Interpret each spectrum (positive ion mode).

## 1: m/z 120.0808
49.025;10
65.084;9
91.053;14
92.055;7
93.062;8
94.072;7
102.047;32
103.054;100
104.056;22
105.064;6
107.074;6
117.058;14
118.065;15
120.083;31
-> Composition C8H10N+; not identified further. Confidence 1.00. RT = 0.6 min.
Peak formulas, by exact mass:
91.053: C7H7+ loss of CH3N
103.054: C8H7+ loss of NH3

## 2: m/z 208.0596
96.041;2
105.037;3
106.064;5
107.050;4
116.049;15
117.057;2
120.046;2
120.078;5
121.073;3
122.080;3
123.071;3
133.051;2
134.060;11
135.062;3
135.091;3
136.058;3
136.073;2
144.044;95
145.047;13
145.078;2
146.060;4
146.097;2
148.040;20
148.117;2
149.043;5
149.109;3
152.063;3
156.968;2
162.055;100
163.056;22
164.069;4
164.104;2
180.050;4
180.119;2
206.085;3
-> Ion C10H10NO4+, likely [M+H]+ of C10H9NO4; structure open. Confidence 0.96. RT = 0.8 min.
Candidates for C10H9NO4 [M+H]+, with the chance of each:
2-(7-hydroxy-2-oxo-1,3-dihydroindol-3-yl)acetic acid, O=C(O)CC1C(=O)Nc2c(O)cccc21 (0.14)
2-(6-hydroxy-2-oxo-1,3-dihydroindol-3-yl)acetic acid, O=C(O)CC1C(=O)Nc2cc(O)ccc21 (0.05)
2-(5-hydroxy-2-oxo-1,3-dihydroindol-3-yl)acetic acid, O=C(O)CC1C(=O)Nc2ccc(O)cc21 (in silico) (0.03)
something else (0.78)
Peak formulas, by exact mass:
106.064: C7H8N+
107.050: C7H7O+
116.049: C8H6N+ loss of C2H4O4
134.060: C8H8NO+ loss of C2H2O3
144.044: C9H6NO+ loss of CH2O2 + H2O
146.060: C9H8NO+ loss of CH2O3
148.040: C8H6NO2+ loss of C2H4O2
162.055: C9H8NO2+ loss of CH2O2

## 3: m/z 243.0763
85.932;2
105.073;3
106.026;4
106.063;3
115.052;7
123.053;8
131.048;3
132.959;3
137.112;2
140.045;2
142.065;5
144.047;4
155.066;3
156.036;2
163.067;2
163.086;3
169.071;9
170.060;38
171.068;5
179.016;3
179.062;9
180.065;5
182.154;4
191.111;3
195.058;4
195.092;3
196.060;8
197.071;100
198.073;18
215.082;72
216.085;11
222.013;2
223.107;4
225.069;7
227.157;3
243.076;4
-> Ion C13H11N2O3+, likely [M+H]+ of C13H10N2O3; structure open. Confidence 0.97. RT = 2.5 min.
Candidates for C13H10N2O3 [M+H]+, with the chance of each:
Cc1nc(C(=O)O)cc2c1[nH]c1ccc(O)cc12 (in silico) (0.08)
5-(6-hydroxy-1H-indol-3-yl)-1H-pyrrole-2-carboxylic acid, O=C(O)c1ccc(-c2c[nH]c3cc(O)ccc23)[nH]1 (0.04)
Cc1nc(C(=O)O)cc2c1[nH]c1cc(O)ccc12 (in silico) (0.03)
5-(4-hydroxy-1H-indol-3-yl)-1H-pyrrole-2-carboxylic acid, O=C(O)c1ccc(-c2c[nH]c3cccc(O)c23)[nH]1 (0.03)
something else (0.82)
Peak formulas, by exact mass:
123.053: C6H7N2O+
142.065: C10H8N+
170.060: C11H8NO+ loss of C2H3NO2
179.062: C12H7N2+ loss of CH2O2 + H2O
197.071: C12H9N2O+ loss of CH2O2
215.082: C12H11N2O2+ loss of CO
243.076: precursor

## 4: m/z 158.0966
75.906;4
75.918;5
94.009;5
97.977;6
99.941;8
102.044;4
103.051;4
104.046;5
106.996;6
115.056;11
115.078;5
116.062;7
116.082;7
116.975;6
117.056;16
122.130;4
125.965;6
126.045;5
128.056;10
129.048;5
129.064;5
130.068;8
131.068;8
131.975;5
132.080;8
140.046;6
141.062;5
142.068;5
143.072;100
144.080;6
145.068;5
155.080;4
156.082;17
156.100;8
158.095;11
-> Composition C11H12N+; not identified further. Possibly formed in the source. Confidence 0.97. RT = 2.8 min.
Peak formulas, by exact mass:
115.056: C9H7+ loss of C2H5N
132.080: C9H10N+ loss of C2H2
144.080: C10H10N+ loss of CH2
158.095: precursor

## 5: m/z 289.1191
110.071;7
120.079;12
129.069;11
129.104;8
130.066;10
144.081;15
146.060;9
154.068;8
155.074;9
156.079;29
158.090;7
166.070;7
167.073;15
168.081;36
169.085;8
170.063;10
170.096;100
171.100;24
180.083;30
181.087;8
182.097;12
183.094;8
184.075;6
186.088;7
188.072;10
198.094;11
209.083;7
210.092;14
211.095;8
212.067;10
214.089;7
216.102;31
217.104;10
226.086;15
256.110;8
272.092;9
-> Ion C15H17N2O4+, likely [M+H]+ of C15H16N2O4; structure open. Confidence 0.96. RT = 2.9 min.
Candidates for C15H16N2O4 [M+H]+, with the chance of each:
O=C(O)CCC1NC(C(=O)O)Cc2c1[nH]c1ccccc21 (0.49)
O=C(O)CCC1(C(=O)O)NCCc2c1[nH]c1ccccc21 (0.09)
something else (0.42)
Peak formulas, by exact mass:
120.079: C8H10N+
129.069: C10H9+
130.066: C9H8N+
144.081: C10H10N+
146.060: C9H8NO+
156.079: C11H10N+
168.081: C12H10N+
170.096: C12H12N+
182.097: C13H12N+
184.075: C12H10NO+
188.072: C11H10NO2+
210.092: C14H12NO+ loss of CH5NO3
211.095: C11H15O4+ loss of C4H2N2
216.102: C13H14NO2+ loss of C2H3NO2
226.086: C14H12NO2+ loss of CH5NO2
272.092: C15H14NO4+ loss of NH3

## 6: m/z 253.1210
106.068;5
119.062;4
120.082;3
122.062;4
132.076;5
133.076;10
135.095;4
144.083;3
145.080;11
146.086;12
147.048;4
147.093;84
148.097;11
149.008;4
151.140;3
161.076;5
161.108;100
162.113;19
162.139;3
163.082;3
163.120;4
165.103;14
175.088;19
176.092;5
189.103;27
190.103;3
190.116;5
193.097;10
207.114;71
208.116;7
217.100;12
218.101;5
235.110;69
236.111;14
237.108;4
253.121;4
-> Ion C12H17N2O4+, likely [M+H]+ of C12H16N2O4; structure open. Confidence 0.98. RT = 3.7 min.
Candidates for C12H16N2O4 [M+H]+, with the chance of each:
3-ethyl-2,5-pyrazinedipropanoic acid, CCc1nc(CCC(=O)O)cnc1CCC(=O)O (0.43)
Cc1nc(CCC(=O)O)c(C)nc1CCC(=O)O (0.11)
O=C(O)CCCc1cnc(CCCC(=O)O)cn1 (in silico) (0.03)
something else (0.43)
Peak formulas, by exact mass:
133.076: C8H9N2+
147.093: C9H11N2+
161.108: C10H13N2+ loss of C2H4O4
165.103: C9H13N2O+ loss of C3H4O3
175.088: C10H11N2O+ loss of C2H6O3
189.103: C11H13N2O+ loss of CH2O2 + H2O
193.097: C10H13N2O2+ loss of C2H4O2
207.114: C11H15N2O2+ loss of CH2O2
253.121: precursor

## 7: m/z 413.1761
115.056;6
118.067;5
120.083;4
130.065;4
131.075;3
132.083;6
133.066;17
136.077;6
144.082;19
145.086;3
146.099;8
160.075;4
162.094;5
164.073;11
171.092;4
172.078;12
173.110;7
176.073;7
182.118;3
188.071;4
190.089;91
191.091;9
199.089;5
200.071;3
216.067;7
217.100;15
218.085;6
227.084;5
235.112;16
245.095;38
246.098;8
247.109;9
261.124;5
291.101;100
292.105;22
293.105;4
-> Ion C22H25N2O6+, likely [M+H]+ of C22H24N2O6; structure open. Confidence 0.92. RT = 3.8 min.
Candidates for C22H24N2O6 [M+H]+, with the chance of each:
O=C(O)CN1C(=O)C(NC(CC(O)c2ccccc2)C(=O)O)CCc2ccccc21 (in silico) (0.21)
something else (0.79)
Peak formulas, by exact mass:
130.065: C9H8N+
133.066: C9H9O+
136.077: C8H10NO+
144.082: C10H10N+
160.075: C10H10NO+
216.067: C12H10NO3+
217.100: C17H13+
227.084: C18H11+
235.112: C17H15O+
261.124: C14H17N2O3+
291.101: C19H15O3+

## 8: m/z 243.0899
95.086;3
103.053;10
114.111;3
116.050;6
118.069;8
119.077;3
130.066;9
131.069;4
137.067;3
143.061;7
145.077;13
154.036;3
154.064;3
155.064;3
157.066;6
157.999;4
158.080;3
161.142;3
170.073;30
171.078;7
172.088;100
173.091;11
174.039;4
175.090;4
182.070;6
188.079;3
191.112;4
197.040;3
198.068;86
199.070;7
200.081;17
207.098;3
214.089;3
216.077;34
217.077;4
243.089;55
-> C12H10N4O2, seen as [M+H]+; assigned to lumichrome, Cc1cc2nc3[nH]c(=O)[nH]c(=O)c3nc2cc1C. Confidence 0.92. RT = 4.3 min.
Candidates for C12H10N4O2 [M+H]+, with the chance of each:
lumichrome, Cc1cc2nc3[nH]c(=O)[nH]c(=O)c3nc2cc1C (0.92)
something else (0.08)
Peak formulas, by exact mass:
103.053: C8H7+
116.050: C8H6N+
130.066: C9H8N+
143.061: C9H7N2+
145.077: C9H9N2+ loss of C3H2N2O2
172.088: C10H10N3+ loss of C2HNO2
182.070: C11H8N3+ loss of CH3NO2
200.081: C11H10N3O+ loss of HNCO
216.077: C11H10N3O2+ loss of HCN
243.089: precursor

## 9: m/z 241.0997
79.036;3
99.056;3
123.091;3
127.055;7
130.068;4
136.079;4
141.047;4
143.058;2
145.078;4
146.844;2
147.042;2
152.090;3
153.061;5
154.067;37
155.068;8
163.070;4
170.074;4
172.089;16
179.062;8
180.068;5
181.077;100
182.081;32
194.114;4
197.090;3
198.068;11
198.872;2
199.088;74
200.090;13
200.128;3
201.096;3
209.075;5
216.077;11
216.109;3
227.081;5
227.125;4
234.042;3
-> Ion C14H13N2O2+, likely [M+H]+ of C14H12N2O2; structure open. Confidence 0.95. RT = 4.4 min.
Peak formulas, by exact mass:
127.055: C10H7+
179.062: C12H7N2+ loss of C2H6O2
181.077: C12H9N2+ loss of C2H4O2
199.088: C12H11N2O+ loss of C2H2O
227.081: C13H11N2O2+ loss of CH2

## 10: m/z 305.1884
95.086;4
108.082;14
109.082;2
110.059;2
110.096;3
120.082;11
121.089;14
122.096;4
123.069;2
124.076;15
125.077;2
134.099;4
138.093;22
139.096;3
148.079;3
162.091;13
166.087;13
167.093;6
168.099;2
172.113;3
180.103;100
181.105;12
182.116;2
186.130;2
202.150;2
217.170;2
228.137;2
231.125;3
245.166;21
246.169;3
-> Composition C17H25N2O3+; not identified further. Confidence 0.98. RT = 4.5 min.
Peak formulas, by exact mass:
108.082: C7H10N+
120.082: C8H10N+
124.076: C7H10NO+
138.093: C8H12NO+
162.091: C10H12NO+
166.087: C9H12NO2+
180.103: C10H14NO2+
245.166: C15H21N2O+ loss of C2H4O2

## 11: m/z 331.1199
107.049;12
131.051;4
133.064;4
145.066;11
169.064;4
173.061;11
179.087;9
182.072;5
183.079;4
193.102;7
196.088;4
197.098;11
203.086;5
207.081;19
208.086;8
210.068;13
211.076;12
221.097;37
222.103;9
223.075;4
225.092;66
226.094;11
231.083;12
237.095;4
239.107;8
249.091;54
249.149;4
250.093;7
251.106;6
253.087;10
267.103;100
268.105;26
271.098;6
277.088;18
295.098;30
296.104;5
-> Ion C18H19O6+, likely [M+H]+ of C18H18O6; structure open. Confidence 0.99. RT = 4.8 min.
Peak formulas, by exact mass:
107.049: C7H7O+
133.064: C9H9O+
145.066: C10H9O+
169.064: C12H9O+
173.061: C11H9O2+
179.087: C14H11+
183.079: C13H11O+
193.102: C15H13+
197.098: C14H13O+
203.086: C16H11+
207.081: C15H11O+
211.076: C14H11O2+
221.097: C16H13O+
223.075: C15H11O2+
225.092: C15H13O2+
231.083: C17H11O+
239.107: C16H15O2+ loss of C2H4O4
249.091: C17H13O2+ loss of CH6O4
251.106: C17H15O2+ loss of CH4O4
253.087: C16H13O3+ loss of C2H6O3
267.103: C17H15O3+ loss of CH2O2 + H2O
271.098: C16H15O4+ loss of C2H4O2
277.088: C18H13O3+ loss of 3 H2O
295.098: C18H15O4+ loss of 2 H2O

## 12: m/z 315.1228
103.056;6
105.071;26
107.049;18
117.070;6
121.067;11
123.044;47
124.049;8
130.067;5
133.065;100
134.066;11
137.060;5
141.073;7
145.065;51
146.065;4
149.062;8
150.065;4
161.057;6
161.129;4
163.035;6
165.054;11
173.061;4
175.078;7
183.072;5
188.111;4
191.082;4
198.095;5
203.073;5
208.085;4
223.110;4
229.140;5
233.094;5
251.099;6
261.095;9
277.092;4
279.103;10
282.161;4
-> Ion C18H19O5+, likely [M+H]+ of C18H18O5; structure open. Likely class: Furanoid lignans. Confidence 0.91. RT = 5.0 min.
Candidates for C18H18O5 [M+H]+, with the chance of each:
5-Hydroxyenterolactone, O=C1OCC(Cc2cccc(O)c2)C1Cc1cc(O)cc(O)c1 (0.21)
4'-Hydroxyenterolactone, O=C1OCC(Cc2ccc(O)c(O)c2)C1Cc1cccc(O)c1 (0.10)
4-Hydroxyenterolactone, O=C1OCC(Cc2cccc(O)c2)C1Cc1ccc(O)c(O)c1 (0.08)
2-Hydroxyenterolactone, O=C1OCC(Cc2cccc(O)c2)C1Cc1cccc(O)c1O (0.04)
6-Hydroxyenterolactone, O=C1OCC(Cc2cccc(O)c2)C1Cc1cc(O)ccc1O (0.04)
something else (0.53)
Peak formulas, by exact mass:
103.056: C8H7+
105.071: C8H9+
107.049: C7H7O+
117.070: C9H9+
123.044: C7H7O2+
133.065: C9H9O+
137.060: C8H9O2+
145.065: C10H9O+
165.054: C9H9O3+
173.061: C11H9O2+
223.110: C16H15O+ loss of C2H4O4
233.094: C17H13O+ loss of CH6O4
279.103: C18H15O3+ loss of 2 H2O

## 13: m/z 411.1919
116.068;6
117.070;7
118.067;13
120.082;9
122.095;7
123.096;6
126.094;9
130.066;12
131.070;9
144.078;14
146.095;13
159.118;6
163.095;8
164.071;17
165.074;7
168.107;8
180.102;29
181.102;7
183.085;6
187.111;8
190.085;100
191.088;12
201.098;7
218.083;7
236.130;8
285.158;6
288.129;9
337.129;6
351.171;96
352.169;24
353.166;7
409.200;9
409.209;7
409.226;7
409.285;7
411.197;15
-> Ion C23H27N2O5+, likely [M+H]+ of C23H26N2O5; structure open. Confidence 0.92. RT = 5.2 min.
Candidates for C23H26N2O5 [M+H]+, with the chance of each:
COC(=O)C(CCc1ccccc1)NC1CCc2ccccc2N(CC(=O)O)C1=O (in silico) (0.20)
Quinaprilat, CC(NC(CCc1ccccc1)C(=O)O)C(=O)N1Cc2ccccc2CC1C(=O)O (0.06)
something else (0.74)
Peak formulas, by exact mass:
117.070: C9H9+
118.067: C8H8N+
120.082: C8H10N+
122.095: C8H12N+
130.066: C9H8N+
131.070: C6H11O3+
146.095: C10H12N+
159.118: C12H15+
163.095: C7H15O4+
164.071: C9H10NO2+
180.102: C10H14NO2+
181.102: C14H13+
187.111: C13H15O+
190.085: C11H12NO2+
218.083: C12H12NO3+
236.130: C13H18NO3+
285.158: C17H21N2O2+
351.171: C21H23N2O3+ loss of C2H4O2

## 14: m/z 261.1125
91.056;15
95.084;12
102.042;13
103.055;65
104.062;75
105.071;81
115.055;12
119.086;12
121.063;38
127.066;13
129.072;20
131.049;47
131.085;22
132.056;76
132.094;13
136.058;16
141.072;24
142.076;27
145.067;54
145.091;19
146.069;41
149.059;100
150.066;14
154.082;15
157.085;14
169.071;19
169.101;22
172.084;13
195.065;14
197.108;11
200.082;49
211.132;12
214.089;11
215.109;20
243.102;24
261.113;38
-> Composition C15H17O4+; not identified further. Confidence 1.00. RT = 5.3 min.
Peak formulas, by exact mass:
91.056: C7H7+
95.084: C7H11+
103.055: C8H7+
105.071: C8H9+
115.055: C9H7+
119.086: C9H11+
121.063: C8H9O+
131.049: C9H7O+
131.085: C10H11+
149.059: C9H9O2+
157.085: C8H13O3+
169.101: C13H13+ loss of C2H4O4
195.065: C10H11O4+ loss of C5H6
243.102: C15H15O3+ loss of H2O
261.113: precursor

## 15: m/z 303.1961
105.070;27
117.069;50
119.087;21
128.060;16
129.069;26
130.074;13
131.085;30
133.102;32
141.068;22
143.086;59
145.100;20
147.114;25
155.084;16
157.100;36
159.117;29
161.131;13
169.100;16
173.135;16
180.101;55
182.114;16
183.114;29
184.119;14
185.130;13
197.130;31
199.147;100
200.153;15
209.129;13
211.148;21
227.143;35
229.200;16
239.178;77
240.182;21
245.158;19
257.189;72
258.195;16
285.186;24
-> Composition C19H27O3+; not identified further. Confidence 1.00. RT = 5.5 min.
Peak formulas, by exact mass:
105.070: C8H9+
117.069: C9H9+
119.087: C9H11+
129.069: C10H9+
131.085: C10H11+
133.102: C10H13+
143.086: C11H11+
145.100: C11H13+
155.084: C12H11+
157.100: C12H13+
159.117: C12H15+
161.131: C12H17+
169.100: C13H13+
197.130: C15H17+
199.147: C15H19+
211.148: C16H19+ loss of C3H8O3
227.143: C16H19O+ loss of C3H8O2
239.178: C18H23+ loss of CH2O2 + H2O
257.189: C18H25O+ loss of CH2O2
285.186: C19H25O2+ loss of H2O

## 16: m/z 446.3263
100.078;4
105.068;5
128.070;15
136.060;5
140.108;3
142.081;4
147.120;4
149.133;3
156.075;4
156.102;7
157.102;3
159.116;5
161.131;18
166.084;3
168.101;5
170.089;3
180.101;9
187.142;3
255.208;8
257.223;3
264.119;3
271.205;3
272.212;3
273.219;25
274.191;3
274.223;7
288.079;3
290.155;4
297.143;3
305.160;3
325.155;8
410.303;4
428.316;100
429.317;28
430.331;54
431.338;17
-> Composition C27H44NO4+; not identified further. Confidence 0.99. RT = 5.7 min.
Peak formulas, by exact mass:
128.070: C6H10NO2+
136.060: C4H10NO4+
156.102: C8H14NO2+
159.116: C12H15+
161.131: C12H17+
168.101: C9H14NO2+
180.101: C10H14NO2+
255.208: C19H27+
273.219: C19H29O+
428.316: C27H42NO3+ loss of H2O

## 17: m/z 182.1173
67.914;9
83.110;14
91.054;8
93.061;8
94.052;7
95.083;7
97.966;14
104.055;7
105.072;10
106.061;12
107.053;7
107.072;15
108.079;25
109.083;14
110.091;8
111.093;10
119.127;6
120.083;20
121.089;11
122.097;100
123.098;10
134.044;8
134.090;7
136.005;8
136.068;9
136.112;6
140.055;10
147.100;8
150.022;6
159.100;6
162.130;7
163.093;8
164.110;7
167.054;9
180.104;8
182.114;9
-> Composition C10H16NO2+; not identified further. Confidence 0.91. RT = 5.8 min.
Peak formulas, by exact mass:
91.054: C7H7+ loss of C3H9NO2
122.097: C8H12N+ loss of C2H4O2
136.112: C9H14N+ loss of CH2O2

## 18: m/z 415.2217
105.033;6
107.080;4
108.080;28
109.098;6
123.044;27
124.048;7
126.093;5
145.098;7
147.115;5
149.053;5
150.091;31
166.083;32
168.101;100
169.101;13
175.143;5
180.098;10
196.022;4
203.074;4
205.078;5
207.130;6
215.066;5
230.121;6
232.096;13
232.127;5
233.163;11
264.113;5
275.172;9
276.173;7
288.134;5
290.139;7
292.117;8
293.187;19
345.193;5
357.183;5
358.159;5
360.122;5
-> Composition C23H31N2O5+; not identified further. Confidence 0.93. RT = 5.8 min.
Peak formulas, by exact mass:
105.033: C7H5O+
107.080: C3H11N2O2+
108.080: C7H10N+
123.044: C7H7O2+
126.093: C7H12NO+
145.098: C6H13N2O2+
147.115: C6H15N2O2+
150.091: C9H12NO+
168.101: C9H14NO2+
175.143: C8H19N2O2+
196.022: C8H6NO5+
215.066: C8H11N2O5+
232.096: C13H14NO3+
233.163: C14H21N2O+
276.173: C20H22N+
290.139: C16H20NO4+
292.117: C15H18NO5+
357.183: C20H25N2O4+ loss of C3H6O

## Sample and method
Organism or sample type: Homo sapiens
Mass spectrometer: maXis
Study design: MS/MS data were collected from human stool samples in a time course study.
Material: stool
Method: maXis instrument, MS/MS
Project: Human Stool Study from Human Stool
